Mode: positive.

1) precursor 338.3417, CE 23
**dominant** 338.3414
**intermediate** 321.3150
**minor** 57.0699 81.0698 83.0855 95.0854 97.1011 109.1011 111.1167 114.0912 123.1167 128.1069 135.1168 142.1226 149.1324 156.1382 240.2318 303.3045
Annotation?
The ion is C22H44NO+. Class: Fatty Acyls. (p = 1.00). Elutes at 363 s.

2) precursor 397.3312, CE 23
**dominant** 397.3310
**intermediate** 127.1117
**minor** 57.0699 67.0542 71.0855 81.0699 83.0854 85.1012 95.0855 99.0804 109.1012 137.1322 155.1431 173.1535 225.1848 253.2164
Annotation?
The ion is C24H45O4+. Class: Fatty Acyls. Possibly formed in the source. (p = 0.99). Elutes at 363 s.

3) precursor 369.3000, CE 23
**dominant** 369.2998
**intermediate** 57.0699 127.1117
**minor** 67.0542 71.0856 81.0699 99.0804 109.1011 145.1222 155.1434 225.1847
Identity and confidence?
Fragment formulas: 155.1434 C10H19O+, 127.1117 C8H15O+, 109.1011 C8H13+, 99.0804 C6H11O+, 81.0699 C6H9+, 57.0699 C4H9+. The ion is C22H41O4+. Class: Fatty Acyls. Possibly formed in the source. (p = 1.00). Elutes at 364 s.

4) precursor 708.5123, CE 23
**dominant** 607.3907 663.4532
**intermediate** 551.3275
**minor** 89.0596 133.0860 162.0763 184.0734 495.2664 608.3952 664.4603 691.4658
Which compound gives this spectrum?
No confident match or formula. Elutes at 365 s.

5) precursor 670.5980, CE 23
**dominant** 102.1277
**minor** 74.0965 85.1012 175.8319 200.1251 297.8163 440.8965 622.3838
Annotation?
Assigned ions: 102.1277 C6H16N+, 85.1012 C6H13+. Ion formula probably C40H80NO6+. (p = 0.74). Elutes at 366 s.

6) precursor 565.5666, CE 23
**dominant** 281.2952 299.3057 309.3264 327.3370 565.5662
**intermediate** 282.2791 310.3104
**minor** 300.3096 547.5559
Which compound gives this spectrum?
Peaks explained: 327.3370 C20H43N2O+, 309.3264 C20H41N2+, 299.3057 C18H39N2O+, 281.2952 C18H37N2+. The ion is C36H73N2O2+. (p = 1.00). Elutes at 366 s.

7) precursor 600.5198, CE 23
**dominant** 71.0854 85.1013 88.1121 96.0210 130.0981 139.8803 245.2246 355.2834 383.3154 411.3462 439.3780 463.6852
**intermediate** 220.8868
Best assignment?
The ion is C35H70NO6+. Class: Glycerolipids. (p = 1.00). Elutes at 368 s.

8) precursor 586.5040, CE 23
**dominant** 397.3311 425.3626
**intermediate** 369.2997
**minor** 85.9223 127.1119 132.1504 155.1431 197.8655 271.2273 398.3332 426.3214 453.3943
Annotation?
C34H68NO6+; most likely C34H64O6 as [M+NH4]+. No structure assigned. Class: Glycerolipids. (p = 0.99). Elutes at 369 s.

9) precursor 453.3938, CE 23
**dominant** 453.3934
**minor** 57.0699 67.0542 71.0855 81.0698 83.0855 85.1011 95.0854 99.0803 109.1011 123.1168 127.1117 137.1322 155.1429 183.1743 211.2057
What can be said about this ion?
Assigned ions: 183.1743 C12H23O+, 155.1429 C10H19O+, 127.1117 C8H15O+, 81.0698 C6H9+. The ion is C28H53O4+. Possibly formed in the source. (p = 0.94). Elutes at 372 s.

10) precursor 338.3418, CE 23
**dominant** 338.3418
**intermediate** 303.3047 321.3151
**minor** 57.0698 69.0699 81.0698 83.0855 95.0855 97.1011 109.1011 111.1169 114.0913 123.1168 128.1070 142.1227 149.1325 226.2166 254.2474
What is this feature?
C22H44NO+; most likely C22H43NO as [M+H]+. No structure assigned. Class: Fatty Acyls. (p = 1.00). Elutes at 374 s.

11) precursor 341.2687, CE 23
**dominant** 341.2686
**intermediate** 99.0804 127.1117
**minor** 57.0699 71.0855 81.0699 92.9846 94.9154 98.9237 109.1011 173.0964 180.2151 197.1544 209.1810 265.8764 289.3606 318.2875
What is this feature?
The ion is C20H37O4+. (p = 0.98). Elutes at 375 s.

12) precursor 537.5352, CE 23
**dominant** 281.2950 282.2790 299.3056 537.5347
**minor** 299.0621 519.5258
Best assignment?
The ion is C34H69N2O2+. Class: Fatty Acyls. (p = 1.00). Elutes at 377 s.

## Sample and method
Species: Homo sapiens
MS platform: Thermo Orbitrap Exploris 240
Treatment: HCMV infection (TB40/E-GFP)
Strain: HFF-hTERT fibroblasts
Material: cultured fibroblast cells
Time: 72 hours post infection
Sample: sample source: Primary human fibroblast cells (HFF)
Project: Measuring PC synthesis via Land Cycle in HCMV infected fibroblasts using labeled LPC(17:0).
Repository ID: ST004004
